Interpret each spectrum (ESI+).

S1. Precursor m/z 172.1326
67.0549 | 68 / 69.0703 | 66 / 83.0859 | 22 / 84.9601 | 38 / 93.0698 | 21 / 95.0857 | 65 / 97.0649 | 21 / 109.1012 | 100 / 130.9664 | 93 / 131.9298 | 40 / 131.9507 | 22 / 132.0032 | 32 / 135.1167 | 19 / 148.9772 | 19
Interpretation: The ion is C9H18NO2+. Estimated probability 1.00. Elutes at 268 s.
Annotated peaks: 67.0549 = C5H7+ | 69.0703 = C5H9+ | 83.0859 = C6H11+ (C3H7NO2 lost) | 93.0698 = C7H9+ (C2H9NO2 lost) | 95.0857 = C7H11+ (C2H7NO2 lost) | 97.0649 = C6H9O+ (C3H9NO lost) | 109.1012 = C8H13+ (CH5NO2 lost)

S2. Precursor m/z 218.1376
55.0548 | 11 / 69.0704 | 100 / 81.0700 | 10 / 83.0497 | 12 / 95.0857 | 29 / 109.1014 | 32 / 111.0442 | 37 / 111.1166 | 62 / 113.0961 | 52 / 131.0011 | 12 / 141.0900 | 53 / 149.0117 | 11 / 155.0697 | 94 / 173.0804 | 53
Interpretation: Likely formula C10H16O4 ([M+NH4]+, ion C10H20NO4+). Estimated probability 1.00. Elutes at 492 s.
Ranked candidates for C10H16O4 [M+NH4]+: 0.46 Camphoric acid, CC1(C(=O)O)CCC(C(=O)O)C1(C)C | 0.54 other
Annotated peaks: 55.0548 = C4H7+ | 69.0704 = C5H9+ | 81.0700 = C6H9+ | 83.0497 = C5H7O+ | 95.0857 = C7H11+ | 109.1014 = C8H13+ | 111.0442 = C6H7O2+ | 111.1166 = C8H15+ | 113.0961 = C7H13O+ | 141.0900 = C8H13O2+ (C2H7NO2 lost) | 155.0697 = C8H11O3+ (C2H9NO lost) | 173.0804 = C8H13O4+ (C2H7N lost)

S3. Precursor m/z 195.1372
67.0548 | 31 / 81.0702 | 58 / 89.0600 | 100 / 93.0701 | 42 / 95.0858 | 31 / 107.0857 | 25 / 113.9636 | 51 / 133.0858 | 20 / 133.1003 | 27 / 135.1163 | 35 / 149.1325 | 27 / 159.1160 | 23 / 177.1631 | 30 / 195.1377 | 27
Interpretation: The ion is C12H19O2+. Estimated probability 1.00. Elutes at 499 s.
Annotated peaks: 67.0548 = C5H7+ | 81.0702 = C6H9+ | 93.0701 = C7H9+ | 95.0858 = C7H11+ | 107.0857 = C8H11+ (C4H8O2 lost) | 133.1003 = C10H13+ (C2H6O2 lost) | 135.1163 = C10H15+ (C2H4O2 lost) | 149.1325 = C11H17+ (CH2O2 lost) | 159.1160 = C12H15+ (2 H2O lost) | 195.1377 = C12H19O2+ precursor

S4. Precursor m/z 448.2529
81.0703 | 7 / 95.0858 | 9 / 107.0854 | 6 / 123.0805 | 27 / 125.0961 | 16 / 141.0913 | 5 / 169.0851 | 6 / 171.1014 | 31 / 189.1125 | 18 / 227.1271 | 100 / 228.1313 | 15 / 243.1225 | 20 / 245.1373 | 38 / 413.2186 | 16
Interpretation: Likely formula C21H34O9 ([M+NH4]+, ion C21H38NO9+). Estimated probability 0.92. Elutes at 502 s.
Annotated peaks: 81.0703 = C6H9+ | 95.0858 = C7H11+ | 107.0854 = C8H11+ | 123.0805 = C8H11O+ | 125.0961 = C8H13O+ | 141.0913 = C8H13O2+ | 169.0851 = C9H13O3+ | 171.1014 = C9H15O3+ | 189.1125 = C9H17O4+ | 227.1271 = C12H19O4+ | 243.1225 = C12H19O5+ | 245.1373 = C12H21O5+

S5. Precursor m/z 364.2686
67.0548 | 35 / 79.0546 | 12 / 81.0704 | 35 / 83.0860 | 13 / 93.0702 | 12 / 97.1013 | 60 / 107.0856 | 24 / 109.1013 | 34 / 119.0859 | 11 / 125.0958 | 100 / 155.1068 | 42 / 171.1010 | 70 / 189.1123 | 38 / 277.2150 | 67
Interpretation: Likely formula C18H34O6 ([M+NH4]+, ion C18H38NO6+). Estimated probability 0.93. Elutes at 511 s.
Annotated peaks: 67.0548 = C5H7+ | 79.0546 = C6H7+ | 81.0704 = C6H9+ | 83.0860 = C6H11+ | 93.0702 = C7H9+ | 97.1013 = C7H13+ | 107.0856 = C8H11+ | 109.1013 = C8H13+ | 119.0859 = C9H11+ | 125.0958 = C8H13O+ | 155.1068 = C9H15O2+ | 171.1010 = C9H15O3+ | 189.1123 = C9H17O4+

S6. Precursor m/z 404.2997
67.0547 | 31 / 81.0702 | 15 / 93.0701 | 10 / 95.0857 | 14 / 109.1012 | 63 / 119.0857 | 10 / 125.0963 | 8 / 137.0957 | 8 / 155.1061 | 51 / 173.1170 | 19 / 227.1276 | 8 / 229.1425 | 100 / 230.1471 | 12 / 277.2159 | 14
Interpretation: Likely formula C21H38O6 ([M+NH4]+, ion C21H42NO6+). Estimated probability 0.96. Elutes at 527 s.
Annotated peaks: 67.0547 = C5H7+ | 81.0702 = C6H9+ | 93.0701 = C7H9+ | 95.0857 = C7H11+ | 109.1012 = C8H13+ | 119.0857 = C9H11+ | 125.0963 = C8H13O+ | 137.0957 = C9H13O+ | 155.1061 = C9H15O2+ | 173.1170 = C9H17O3+ | 229.1425 = C12H21O4+ | 277.2159 = C18H29O2+

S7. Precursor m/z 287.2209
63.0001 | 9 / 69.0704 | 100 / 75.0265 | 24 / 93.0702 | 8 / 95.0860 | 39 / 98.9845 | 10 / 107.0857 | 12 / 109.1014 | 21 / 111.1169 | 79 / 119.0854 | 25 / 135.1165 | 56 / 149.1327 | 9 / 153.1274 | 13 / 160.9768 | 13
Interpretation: Likely formula C16H30O4 ([M+H]+, ion C16H31O4+). Estimated probability 0.93. Elutes at 544 s.
Annotated peaks: 69.0704 = C5H9+ | 93.0702 = C7H9+ | 95.0860 = C7H11+ | 107.0857 = C8H11+ | 109.1014 = C8H13+ | 111.1169 = C8H15+ | 119.0854 = C9H11+ | 135.1165 = C10H15+ | 149.1327 = C11H17+ | 153.1274 = C10H17O+

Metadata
The study covers: Bacteria, Fungi
Instrument: Q Exactive Plus
Preparation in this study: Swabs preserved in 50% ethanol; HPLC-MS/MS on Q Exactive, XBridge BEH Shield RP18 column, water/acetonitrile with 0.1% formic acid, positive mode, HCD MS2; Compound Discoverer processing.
Material: building material coupon swab
Setting: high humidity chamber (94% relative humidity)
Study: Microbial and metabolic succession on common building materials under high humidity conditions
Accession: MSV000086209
